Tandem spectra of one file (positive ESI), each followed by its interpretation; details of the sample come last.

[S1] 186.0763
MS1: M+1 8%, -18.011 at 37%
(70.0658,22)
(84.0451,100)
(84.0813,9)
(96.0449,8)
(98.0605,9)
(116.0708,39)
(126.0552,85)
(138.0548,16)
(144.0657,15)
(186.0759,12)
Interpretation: Ion formula C8H12NO4+; adduct and structure open. (p = 1.00). Eluted at 71 s. Energy setting: 40.

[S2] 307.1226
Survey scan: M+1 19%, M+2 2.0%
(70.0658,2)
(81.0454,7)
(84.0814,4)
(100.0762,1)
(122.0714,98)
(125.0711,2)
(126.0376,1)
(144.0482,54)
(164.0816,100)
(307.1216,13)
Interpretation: Ion C14H19N4O2S+, likely [M]+ of C14H19N4O2S; structure open. (p = 0.99). Eluted at 95 s. Energy setting: 40.
Ranked candidates for C14H19N4O2S [M]+: CC(=O)Nc1nc(C)ncc1C[n+]1csc(CCO)c1C (in silico), p=0.20; CC(=O)OCCc1sc[n+](Cc2cnc(C)nc2N)c1C, p=0.09; CC(=O)Nc1ccc(C[n+]2csc(CCO)c2C)c(N)n1, p=0.03; something else, p=0.68

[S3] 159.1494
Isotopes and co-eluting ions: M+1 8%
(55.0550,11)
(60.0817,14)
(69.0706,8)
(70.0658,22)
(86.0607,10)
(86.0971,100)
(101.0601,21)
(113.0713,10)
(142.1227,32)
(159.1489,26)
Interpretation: Formula C8H18N2O, ion [M+H]+. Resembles C3:0 Cadaverine (CCC(=O)NCCCCCN) but not peak for peak; possibly an isomer. Eluted at 77 s. Energy setting: 40.

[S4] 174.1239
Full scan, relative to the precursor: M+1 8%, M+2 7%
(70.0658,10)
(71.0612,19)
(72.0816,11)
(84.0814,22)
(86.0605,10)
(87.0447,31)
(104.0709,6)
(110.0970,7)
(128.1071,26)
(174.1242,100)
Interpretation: Ion C7H16N3O2+, likely [M+H]+ of C7H15N3O2; structure open. (p = 0.70). Eluted at 76 s. Energy setting: 40.

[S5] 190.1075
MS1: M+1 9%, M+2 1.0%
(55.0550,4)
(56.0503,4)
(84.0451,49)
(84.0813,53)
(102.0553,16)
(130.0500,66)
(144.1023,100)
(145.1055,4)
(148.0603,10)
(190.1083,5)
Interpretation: Ion formula C8H16NO4+; adduct and structure open. (p = 1.00). Eluted at 75 s. Energy setting: 40.

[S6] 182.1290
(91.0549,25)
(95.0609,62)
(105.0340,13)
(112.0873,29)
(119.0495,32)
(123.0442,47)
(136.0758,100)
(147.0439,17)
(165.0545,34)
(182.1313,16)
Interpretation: Ion formula C9H16N3O+; adduct and structure open. (p = 0.95). Eluted at 94 s. Energy setting: 40.

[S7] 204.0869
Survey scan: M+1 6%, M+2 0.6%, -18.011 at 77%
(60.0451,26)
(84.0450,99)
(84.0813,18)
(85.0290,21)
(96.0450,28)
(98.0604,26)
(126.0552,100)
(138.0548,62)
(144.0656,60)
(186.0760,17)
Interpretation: Neutral formula C8H15NO6 ([M+H-H2O]+); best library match N-acetylglucosamine, SMILES CC(O)=NC1C(O)OC(CO)C(O)C1O. Ambiguous: N-Acetyl-D-Mannosamine (CC(=O)NC(C=O)C(O)C(O)C(O)CO) fits too. Eluted at 73 s. Energy setting: 40.

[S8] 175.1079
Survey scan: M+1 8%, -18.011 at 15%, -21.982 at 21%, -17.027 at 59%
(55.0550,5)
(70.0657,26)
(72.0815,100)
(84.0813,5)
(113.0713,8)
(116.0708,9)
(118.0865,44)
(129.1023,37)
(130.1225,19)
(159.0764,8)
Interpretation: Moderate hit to Gly-Val, CC(C)C(N=C(O)CN)C(=O)O; C7H14N2O3 as [M+H]+. The formula is firmer than the structure. Eluted at 81 s. Energy setting: 40.

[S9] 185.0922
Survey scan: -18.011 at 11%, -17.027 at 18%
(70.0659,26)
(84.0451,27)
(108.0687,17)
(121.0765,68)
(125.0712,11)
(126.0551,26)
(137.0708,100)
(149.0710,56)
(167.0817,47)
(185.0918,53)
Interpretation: Ion formula C8H13N2O3+; adduct and structure open. (p = 1.00). Eluted at 85 s. Energy setting: 40.
Ranked candidates for C8H12N2O3 [M+H]+: Cc1nccc(C(O)C(O)CO)n1 (in silico), p=0.08; 3-[3-(hydroxymethyl)pyrazin-2-yl]propane-1,2-diol, OCc1nccnc1CC(O)CO, p=0.07; 1-(5-methylpyrazin-2-yl)propane-1,2,3-triol, Cc1cnc(C(O)C(O)CO)cn1, p=0.06; 1-(6-methylpyrazin-2-yl)propane-1,2,3-triol, Cc1cncc(C(O)C(O)CO)n1, p=0.06; something else, p=0.73

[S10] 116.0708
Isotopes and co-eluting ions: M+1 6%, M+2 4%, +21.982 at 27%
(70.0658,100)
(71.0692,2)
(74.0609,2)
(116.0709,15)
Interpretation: Ion formula C5H10NO2+; adduct and structure open. Possibly formed in the source. (p = 1.00). Eluted at 73 s. Energy setting: 40.

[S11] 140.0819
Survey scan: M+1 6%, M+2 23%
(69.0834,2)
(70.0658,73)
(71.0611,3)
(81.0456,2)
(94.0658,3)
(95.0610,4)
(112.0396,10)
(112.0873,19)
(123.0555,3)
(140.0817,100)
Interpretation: Ion formula C6H10N3O+; adduct and structure open. (p = 1.00). Eluted at 89 s. Energy setting: 40.

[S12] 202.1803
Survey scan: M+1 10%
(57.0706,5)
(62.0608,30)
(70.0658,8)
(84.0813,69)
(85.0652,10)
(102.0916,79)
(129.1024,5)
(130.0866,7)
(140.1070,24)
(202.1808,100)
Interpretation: Tentative: 4-Hydroxy-1-(2-hydroxyethyl)-2,2,6,6-tetramethylpiperidine (C11H23NO2, [M+H]+), CC1(C)CC(O)CC(C)(C)N1CCO, or a close isomer. Eluted at 72 s. Energy setting: 40.

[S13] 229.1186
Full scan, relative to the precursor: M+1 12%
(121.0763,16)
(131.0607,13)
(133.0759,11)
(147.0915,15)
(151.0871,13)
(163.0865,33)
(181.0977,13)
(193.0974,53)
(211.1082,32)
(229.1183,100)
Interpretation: Ion formula C10H17N2O4+; adduct and structure open. (p = 0.97). Eluted at 94 s. Energy setting: 40.

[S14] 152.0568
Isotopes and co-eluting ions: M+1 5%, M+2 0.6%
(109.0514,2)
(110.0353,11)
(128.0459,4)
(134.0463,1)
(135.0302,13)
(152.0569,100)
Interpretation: Neutral formula C5H5N5O ([M+H]+); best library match guanine, SMILES Nc1nc(=O)c2[nH]cnc2[nH]1. Eluted at 90 s. Energy setting: 40.

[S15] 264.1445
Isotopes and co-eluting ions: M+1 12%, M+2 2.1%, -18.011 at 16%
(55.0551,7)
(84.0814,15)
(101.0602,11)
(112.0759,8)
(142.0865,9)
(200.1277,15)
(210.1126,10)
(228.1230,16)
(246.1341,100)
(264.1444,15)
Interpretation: Ion C11H22NO6+, likely [M+H]+ of C11H21NO6; structure open. (p = 0.94). Eluted at 73 s. Energy setting: 40.

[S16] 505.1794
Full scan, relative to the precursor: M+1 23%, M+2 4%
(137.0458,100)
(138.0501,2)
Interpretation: Ion formula C20H25N8O8+; adduct and structure open. (p = 0.98). Eluted at 97 s. Energy setting: 40.
Ranked candidates for C10H12N4O4 [2M+H]+: Deoxyinosine, O=c1[nH]cnc2c1ncn2C1CC(O)C(CO)O1, p=0.30; something else, p=0.70

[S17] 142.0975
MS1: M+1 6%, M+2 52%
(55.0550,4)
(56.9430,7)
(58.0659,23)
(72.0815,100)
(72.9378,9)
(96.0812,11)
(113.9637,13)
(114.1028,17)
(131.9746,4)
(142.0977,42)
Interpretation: Ion formula C6H12N3O+; adduct and structure open. (p = 0.95). Eluted at 77 s. Energy setting: 40.
Ranked candidates for C6H11N3O [M+H]+: 2-imino-1,5,5-trimethylimidazolidin-4-one, CN1C(=N)NC(=O)C1(C)C, p=0.31; something else, p=0.69

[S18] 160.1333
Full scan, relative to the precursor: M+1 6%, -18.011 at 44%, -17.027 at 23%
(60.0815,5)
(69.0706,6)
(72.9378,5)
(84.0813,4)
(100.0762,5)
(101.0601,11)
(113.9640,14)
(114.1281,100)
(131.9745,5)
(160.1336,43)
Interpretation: Ion formula C8H18NO2+; adduct and structure open. (p = 1.00). Eluted at 99 s. Energy setting: 40.

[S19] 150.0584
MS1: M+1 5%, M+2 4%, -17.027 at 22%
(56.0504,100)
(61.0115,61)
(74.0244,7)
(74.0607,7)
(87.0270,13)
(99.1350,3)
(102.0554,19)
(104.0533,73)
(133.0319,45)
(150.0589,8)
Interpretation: Level 2: Methionine | C5H11NO2S | [M+H]+ | CSCCC(N)C(=O)O. Eluted at 72 s. Energy setting: 40.

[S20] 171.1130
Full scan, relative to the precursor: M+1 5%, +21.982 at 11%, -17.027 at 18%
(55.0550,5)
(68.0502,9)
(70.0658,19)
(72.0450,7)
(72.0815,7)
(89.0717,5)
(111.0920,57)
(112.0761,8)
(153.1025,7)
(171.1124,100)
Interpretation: Ion formula C8H15N2O2+; adduct and structure open. (p = 0.97). Eluted at 81 s. Energy setting: 40.

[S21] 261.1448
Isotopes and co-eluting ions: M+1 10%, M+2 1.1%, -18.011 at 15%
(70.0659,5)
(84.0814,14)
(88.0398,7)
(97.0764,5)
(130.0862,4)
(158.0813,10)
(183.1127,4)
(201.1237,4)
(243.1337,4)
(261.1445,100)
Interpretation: Ion C11H21N2O5+, likely [M+H]+ of C11H20N2O5; structure open. (p = 0.82). Eluted at 75 s. Energy setting: 40.

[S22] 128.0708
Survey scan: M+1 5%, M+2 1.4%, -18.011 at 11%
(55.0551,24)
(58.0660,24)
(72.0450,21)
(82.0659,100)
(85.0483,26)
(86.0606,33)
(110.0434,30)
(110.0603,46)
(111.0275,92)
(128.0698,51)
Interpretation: Ion formula C6H10NO2+; adduct and structure open. (p = 0.98). Eluted at 95 s. Energy setting: 40.

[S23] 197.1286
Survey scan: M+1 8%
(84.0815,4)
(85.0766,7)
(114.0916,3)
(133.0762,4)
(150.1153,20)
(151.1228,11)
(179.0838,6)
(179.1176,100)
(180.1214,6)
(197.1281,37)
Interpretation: Ion formula C10H17N2O2+; adduct and structure open. (p = 0.98). Eluted at 78 s. Energy setting: 40.

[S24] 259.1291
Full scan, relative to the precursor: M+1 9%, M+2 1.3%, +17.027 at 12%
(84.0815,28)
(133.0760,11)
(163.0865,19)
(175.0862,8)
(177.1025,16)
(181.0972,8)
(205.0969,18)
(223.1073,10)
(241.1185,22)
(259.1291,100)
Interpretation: Ion C11H19N2O5+, likely [M+H]+ of C11H18N2O5; structure open. Class: Diazines. (p = 0.99). Eluted at 79 s. Energy setting: 40.
Ranked candidates for C11H18N2O5 [M+H]+: 4-[5-(2,3-dihydroxypropyl)pyrazin-2-yl]butane-1,2,3-triol, OCC(O)Cc1cnc(CC(O)C(O)CO)cn1, p=0.11; 4-[6-(2,3-dihydroxypropyl)pyrazin-2-yl]butane-1,2,3-triol, OCC(O)Cc1cncc(CC(O)C(O)CO)n1, p=0.06; something else, p=0.83

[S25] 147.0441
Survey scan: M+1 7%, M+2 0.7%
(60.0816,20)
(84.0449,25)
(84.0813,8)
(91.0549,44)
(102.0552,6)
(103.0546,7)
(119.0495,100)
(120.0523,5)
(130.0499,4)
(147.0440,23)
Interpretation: Ion formula C9H7O2+; adduct and structure open. (p = 1.00). Eluted at 74 s. Energy setting: 40.

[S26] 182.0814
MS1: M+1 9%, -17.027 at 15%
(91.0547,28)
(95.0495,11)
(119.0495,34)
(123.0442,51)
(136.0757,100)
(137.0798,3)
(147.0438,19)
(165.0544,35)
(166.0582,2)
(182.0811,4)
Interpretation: Ion formula C9H12NO3+; adduct and structure open. Class: Carboxylic acids and derivatives. (p = 1.00). Eluted at 78 s. Energy setting: 40.

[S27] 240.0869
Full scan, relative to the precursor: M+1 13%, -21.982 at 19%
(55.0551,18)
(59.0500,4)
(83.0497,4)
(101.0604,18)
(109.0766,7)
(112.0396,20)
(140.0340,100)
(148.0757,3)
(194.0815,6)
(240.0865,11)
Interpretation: Ion C11H14NO5+, likely [M+H]+ of C11H13NO5; structure open. (p = 0.94). Eluted at 79 s. Energy setting: 40.

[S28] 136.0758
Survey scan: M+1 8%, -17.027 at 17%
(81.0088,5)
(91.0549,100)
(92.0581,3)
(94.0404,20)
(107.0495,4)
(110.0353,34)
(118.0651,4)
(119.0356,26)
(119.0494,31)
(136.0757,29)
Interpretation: Ion formula C8H10NO+; adduct and structure open. Possibly formed in the source. (p = 1.00). Eluted at 73 s. Energy setting: 40.

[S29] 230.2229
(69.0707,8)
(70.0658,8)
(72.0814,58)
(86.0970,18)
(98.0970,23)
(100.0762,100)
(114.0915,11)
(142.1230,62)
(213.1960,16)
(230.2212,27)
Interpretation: Ion C12H28N3O+, likely [M+H]+ of C12H27N3O; structure open. (p = 0.94). Eluted at 82 s. Energy setting: 40.
Ranked candidates for C12H27N3O [M+H]+: CCCCC(=O)NCCCNCCCCN (in silico), p=0.11; CC(C)CC(=O)NCCCNCCCCN (in silico), p=0.05; something else, p=0.84

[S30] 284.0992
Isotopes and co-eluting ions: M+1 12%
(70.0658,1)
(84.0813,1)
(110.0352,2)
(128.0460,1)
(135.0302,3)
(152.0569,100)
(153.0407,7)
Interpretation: Ion C10H14N5O5+, likely [M+H]+ of C10H13N5O5; structure open. (p = 1.00). Eluted at 80 s. Energy setting: 40.
Ranked candidates for C10H13N5O5 [M+H]+: Guanosine, Nc1nc2c(ncn2C2OC(CO)C(O)C2O)c(=O)[nH]1, p=0.43; something else, p=0.57

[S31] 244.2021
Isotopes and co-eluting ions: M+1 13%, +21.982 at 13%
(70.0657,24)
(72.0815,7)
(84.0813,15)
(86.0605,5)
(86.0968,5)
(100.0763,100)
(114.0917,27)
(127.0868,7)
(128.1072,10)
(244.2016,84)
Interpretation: Ion C12H26N3O2+, likely [M+H]+ of C12H25N3O2; structure open. (p = 0.96). Eluted at 89 s. Energy setting: 40.
Ranked candidates for C12H25N3O2 [M+H]+: CCC(=O)NCCCCNCCCNC(C)=O (in silico), p=0.17; CCC(=O)NCCCNCCCCNC(C)=O (in silico), p=0.04; something else, p=0.79

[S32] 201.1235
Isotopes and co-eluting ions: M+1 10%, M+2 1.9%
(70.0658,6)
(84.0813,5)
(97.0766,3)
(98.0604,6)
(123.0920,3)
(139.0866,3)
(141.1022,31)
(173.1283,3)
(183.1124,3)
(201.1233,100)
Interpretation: Ion formula C9H17N2O3+; adduct and structure open. (p = 0.99). Eluted at 91 s. Energy setting: 40.

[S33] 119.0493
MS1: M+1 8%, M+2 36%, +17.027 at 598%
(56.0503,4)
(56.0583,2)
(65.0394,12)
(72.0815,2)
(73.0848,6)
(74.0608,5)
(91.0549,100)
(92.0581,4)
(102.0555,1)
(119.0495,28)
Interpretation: Ion formula C8H7O+; adduct and structure open. (p = 0.99). Eluted at 74 s. Energy setting: 40.
Ranked candidates for C8H8O2 [M+H-H2O]+: Phenylacetic acid, O=C(O)Cc1ccccc1, p=0.30; something else, p=0.70

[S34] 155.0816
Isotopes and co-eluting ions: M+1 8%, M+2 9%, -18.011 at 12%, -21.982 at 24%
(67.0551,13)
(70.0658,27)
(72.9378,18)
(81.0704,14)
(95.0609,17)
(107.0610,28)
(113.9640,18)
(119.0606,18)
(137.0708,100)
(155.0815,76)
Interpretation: Ion C7H11N2O2+, likely [M+H]+ of C7H10N2O2; structure open. (p = 0.91). Eluted at 98 s. Energy setting: 40.
Ranked candidates for C7H10N2O2 [M+H]+: 3-pyrazin-2-ylpropane-1,2-diol, OCC(O)Cc1cnccn1, p=0.25; OCCc1nccnc1CO (in silico), p=0.03; something else, p=0.72

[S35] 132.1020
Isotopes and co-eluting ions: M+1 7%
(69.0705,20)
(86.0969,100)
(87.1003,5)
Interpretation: Ion formula C6H14NO2+; adduct and structure open. Possibly formed in the source. (p = 1.00). Eluted at 80 s. Energy setting: 40.

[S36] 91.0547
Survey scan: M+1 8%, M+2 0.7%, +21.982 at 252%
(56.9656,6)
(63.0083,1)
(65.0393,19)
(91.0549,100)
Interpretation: Ion formula C7H7+; adduct and structure open. Possibly formed in the source. (p = 0.98). Eluted at 75 s. Energy setting: 40.

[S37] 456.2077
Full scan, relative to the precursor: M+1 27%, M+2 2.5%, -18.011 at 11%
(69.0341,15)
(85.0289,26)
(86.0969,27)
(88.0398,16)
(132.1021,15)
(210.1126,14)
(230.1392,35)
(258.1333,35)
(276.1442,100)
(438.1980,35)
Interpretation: Ion C18H34NO12+, likely [M+H]+ of C18H33NO12; structure open. (p = 0.95). Eluted at 88 s. Energy setting: 40.
Ranked candidates for C18H33NO12 [M+H]+: CC(C)CC(NCC1(O)OCC(O)C(OC2OC(CO)C(O)C(O)C2O)C1O)C(=O)O, p=0.23; CC(C)CC(NCC1(O)OC(CO)C(OC2OC(CO)C(O)C(O)C2O)C1O)C(=O)O, p=0.13; something else, p=0.64

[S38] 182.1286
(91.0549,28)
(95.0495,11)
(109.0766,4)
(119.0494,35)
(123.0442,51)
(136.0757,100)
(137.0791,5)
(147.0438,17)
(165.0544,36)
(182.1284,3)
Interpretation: Ion formula C9H16N3O+; adduct and structure open. (p = 0.95). Eluted at 73 s. Energy setting: 40.

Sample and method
Organism or sample type: Mus musculus
Mass spectrometer: ABI Sciex 5600 TripleTOF
Preparation in this study: Feces thawed on ice, homogenized in methanol/water (80:20), centrifuged, filtered; reversed-phase UPLC BEH C18 with ABI Sciex 5600 TripleTOF.
Sample metadata: material: Feces; treatment: ovariectomy plus saline injection; sample source: feces
Project: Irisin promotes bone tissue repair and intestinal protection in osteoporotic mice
